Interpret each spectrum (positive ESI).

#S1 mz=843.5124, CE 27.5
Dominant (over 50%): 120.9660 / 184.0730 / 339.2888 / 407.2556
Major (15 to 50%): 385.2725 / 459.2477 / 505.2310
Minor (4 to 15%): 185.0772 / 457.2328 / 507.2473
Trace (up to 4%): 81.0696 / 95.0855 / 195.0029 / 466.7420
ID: No confident match or formula. Retention 785 s.

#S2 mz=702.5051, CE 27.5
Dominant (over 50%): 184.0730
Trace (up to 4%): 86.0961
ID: Ion C38H73NO8P+, likely [M+H]+ of C38H72NO8P; structure open. Likely class: Glycerophospholipids. Retention 792 s.

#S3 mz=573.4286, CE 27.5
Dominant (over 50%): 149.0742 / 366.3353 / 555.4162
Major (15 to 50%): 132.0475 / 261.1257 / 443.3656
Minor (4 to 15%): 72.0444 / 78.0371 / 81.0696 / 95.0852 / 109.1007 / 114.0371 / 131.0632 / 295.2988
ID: Ion C31H61N2O5S+, likely [M+H]+ of C31H60N2O5S; structure open. Likely class: Fatty Acyls. Retention 792 s.
Structure candidates for C31H60N2O5S [M+H]+, most likely first: CCCCCCCCCCCCCCCCCCCC(=O)SCCNC(=O)CCNC(=O)C(O)C(C)(C)CO (in silico): 21% | other: 79%
Peaks: 72.0444 C3H6NO+ | 78.0371 C2H8NS+ | 81.0696 C6H9+ | 95.0852 C7H11+ | 109.1007 C8H13+ | 114.0371 C5H8NS+ | 131.0632 C5H11N2S+ | 132.0475 C5H10NOS+ | 149.0742 C5H13N2OS+ | 261.1257 C11H21N2O3S+ | 295.2988 C20H39O+ | 366.3353 C23H44NO2+ | 443.3656 C25H51N2O2S+ loss of C6H10O3 | 555.4162 C31H59N2O4S+ loss of H2O

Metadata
MS platform: Thermo Q Exactive Orbitrap
Study design: Heart lipidomics of wild type and CHCHD10 S55L heterozygous knock-in mice fed a control or high fat diet from in utero until 75 days. The study tests how high fat diet alters the heart lipid profile in mutant versus wild type mice.
Method: positive mode
Run type: pooled QC
Sample: sample source: Heart; treatment: High Fat Diet; material: Heart
Project: Effect of high fat diet on heart lipidome in CHCHD10 mutant mice
Repository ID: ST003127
